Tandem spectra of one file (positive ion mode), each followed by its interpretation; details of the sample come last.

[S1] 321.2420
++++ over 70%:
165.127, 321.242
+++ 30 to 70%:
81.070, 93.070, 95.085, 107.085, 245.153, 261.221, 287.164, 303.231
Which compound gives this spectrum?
The ion is C20H33O3+. Elutes at 4.9 min.
Peak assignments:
321.242 C20H33O3+ (precursor)
303.231 C20H31O2+ loss of H2O
261.221 C18H29O+ loss of C2H4O2
165.127 C11H17O+
107.085 C8H11+
95.085 C7H11+
93.070 C7H9+
81.070 C6H9+

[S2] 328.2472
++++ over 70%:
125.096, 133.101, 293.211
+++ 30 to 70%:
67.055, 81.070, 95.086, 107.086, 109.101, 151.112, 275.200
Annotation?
The ion is C18H34NO4+. Elutes at 5.1 min.
Peak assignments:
293.211 C18H29O3+ loss of H2O + NH3
275.200 C18H27O2+ loss of 2 H2O + NH3
151.112 C10H15O+
133.101 C10H13+
125.096 C8H13O+
109.101 C8H13+
107.086 C8H11+
95.086 C7H11+
81.070 C6H9+
67.055 C5H7+

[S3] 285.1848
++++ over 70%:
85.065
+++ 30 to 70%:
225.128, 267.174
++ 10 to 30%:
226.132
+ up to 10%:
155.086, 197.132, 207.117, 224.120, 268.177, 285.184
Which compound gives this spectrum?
The ion is C19H25O2+. Elutes at 5.0 min.
Peak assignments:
285.184 C19H25O2+ (precursor)
267.174 C19H23O+ loss of H2O
225.128 C16H17O+ loss of C3H8O
207.117 C16H15+ loss of C3H10O2
197.132 C15H17+ loss of C4H8O2
155.086 C12H11+
85.065 C5H9O+

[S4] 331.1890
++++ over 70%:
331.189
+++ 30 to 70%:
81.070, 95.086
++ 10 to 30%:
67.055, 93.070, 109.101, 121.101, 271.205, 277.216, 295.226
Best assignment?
The ion is C20H27O4+. Elutes at 5.0 min.
Peak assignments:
331.189 C20H27O4+ (precursor)
121.101 C9H13+
109.101 C8H13+
95.086 C7H11+
93.070 C7H9+
81.070 C6H9+
67.055 C5H7+

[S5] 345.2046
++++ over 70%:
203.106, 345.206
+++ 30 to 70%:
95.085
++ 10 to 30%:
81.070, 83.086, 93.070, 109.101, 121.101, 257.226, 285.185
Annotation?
The ion is C21H29O4+. Class: Prenol lipids. Elutes at 4.9 min.
Peak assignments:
345.206 C21H29O4+ (precursor)
285.185 C19H25O2+ loss of C2H4O2
257.226 C19H29+ loss of C2O4
203.106 C13H15O2+
121.101 C9H13+
109.101 C8H13+
95.085 C7H11+
93.070 C7H9+
83.086 C6H11+
81.070 C6H9+

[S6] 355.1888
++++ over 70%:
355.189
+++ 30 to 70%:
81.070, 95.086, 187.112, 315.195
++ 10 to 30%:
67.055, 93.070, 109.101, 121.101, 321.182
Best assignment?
Ion C20H28NaO4+, likely [M+Na]+ of C20H28O4; structure open. Elutes at 5.1 min.
Peak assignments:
355.189 C20H28NaO4+ (precursor)
315.195 C20H27O3+ loss of HNaO
187.112 C13H15O+
121.101 C9H13+
109.101 C8H13+
95.086 C7H11+
93.070 C7H9+
81.070 C6H9+
67.055 C5H7+

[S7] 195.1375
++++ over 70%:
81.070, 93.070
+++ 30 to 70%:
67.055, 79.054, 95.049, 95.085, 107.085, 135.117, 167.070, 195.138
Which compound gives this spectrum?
The ion is C12H19O2+. Elutes at 4.9 min.
Peak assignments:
195.138 C12H19O2+ (precursor)
135.117 C10H15+ loss of C2H4O2
107.085 C8H11+ loss of C4H8O2
95.085 C7H11+
95.049 C6H7O+
93.070 C7H9+
81.070 C6H9+
79.054 C6H7+
67.055 C5H7+

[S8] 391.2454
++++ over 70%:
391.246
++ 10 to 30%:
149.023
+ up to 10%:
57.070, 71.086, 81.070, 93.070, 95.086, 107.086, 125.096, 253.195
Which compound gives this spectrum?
Ion C21H36NaO5+, likely [M+Na]+ of C21H36O5; structure open. Elutes at 5.0 min.
Peak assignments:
391.246 C21H36NaO5+ (precursor)
253.195 C19H25+
149.023 C8H5O3+
125.096 C8H13O+
107.086 C8H11+
95.086 C7H11+
93.070 C7H9+
81.070 C6H9+
71.086 C5H11+
57.070 C4H9+

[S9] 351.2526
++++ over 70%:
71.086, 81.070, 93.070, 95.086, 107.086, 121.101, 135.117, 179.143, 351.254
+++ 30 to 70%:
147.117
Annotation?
The ion is C21H35O4+. Elutes at 5.1 min.
Peak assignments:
351.254 C21H35O4+ (precursor)
179.143 C12H19O+
147.117 C11H15+
135.117 C10H15+
121.101 C9H13+
107.086 C8H11+
95.086 C7H11+
93.070 C7H9+
81.070 C6H9+
71.086 C5H11+

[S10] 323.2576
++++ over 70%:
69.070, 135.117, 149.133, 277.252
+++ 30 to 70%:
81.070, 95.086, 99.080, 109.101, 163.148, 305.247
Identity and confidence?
Ion C20H35O3+, likely [M+H]+ of C20H34O3; structure open. Class: Prenol lipids. Elutes at 5.1 min.
Candidates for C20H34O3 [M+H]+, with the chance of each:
Imbricatolic Acid, C=C1CCC2C(C)(C(=O)O)CCCC2(C)C1CCC(C)CCO, p=13%
something else, p=87%
Peak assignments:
305.247 C20H33O2+ loss of H2O
277.252 C19H33O+ loss of CH2O2
163.148 C12H19+
149.133 C11H17+
135.117 C10H15+
109.101 C8H13+
99.080 C6H11O+
95.086 C7H11+
81.070 C6H9+
69.070 C5H9+

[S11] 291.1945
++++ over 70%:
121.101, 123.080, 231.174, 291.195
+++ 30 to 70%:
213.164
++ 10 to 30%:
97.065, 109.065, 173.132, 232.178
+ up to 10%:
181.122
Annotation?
The ion is C18H27O3+. Elutes at 4.9 min.
Peak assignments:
291.195 C18H27O3+ (precursor)
231.174 C16H23O+ loss of C2H4O2
213.164 C16H21+ loss of C2H6O3
181.122 C11H17O2+
173.132 C13H17+
123.080 C8H11O+
121.101 C9H13+
109.065 C7H9O+
97.065 C6H9O+

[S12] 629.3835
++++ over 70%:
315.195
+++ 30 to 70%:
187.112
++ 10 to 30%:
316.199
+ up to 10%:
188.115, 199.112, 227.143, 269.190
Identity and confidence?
The ion is C40H53O6+. Class: Prenol lipids. Elutes at 5.1 min.
Peak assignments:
315.195 C20H27O3+
269.190 C19H25O+
187.112 C13H15O+

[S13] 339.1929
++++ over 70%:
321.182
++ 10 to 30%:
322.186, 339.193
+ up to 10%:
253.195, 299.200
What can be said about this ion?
Ion C20H28NaO3+, likely [M+Na]+ of C20H28O3; structure open. Elutes at 5.0 min.
Candidates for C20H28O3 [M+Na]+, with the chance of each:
CC(C)(O)c1ccc2c(c1)CCC1C(C)(C(=O)O)CCCC21C, p=47%
CC(C)c1ccc2c(c1)C(O)CC1C(C)(C(=O)O)CCCC21C, p=10%
something else, p=43%
Peak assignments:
339.193 C20H28NaO3+ (precursor)
321.182 C20H26NaO2+ loss of H2O
253.195 C19H25+ loss of CH3NaO3

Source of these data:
Source: Mus musculus
MS platform: Q Exactive
Study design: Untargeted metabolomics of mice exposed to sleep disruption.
Preparation in this study: C18 reversed-phase UHPLC with Thermo Q Exactive, positive polarity LC-MS/MS.
Run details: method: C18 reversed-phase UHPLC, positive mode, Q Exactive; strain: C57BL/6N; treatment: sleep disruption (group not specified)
Dataset: ONR MouseStudy
MassIVE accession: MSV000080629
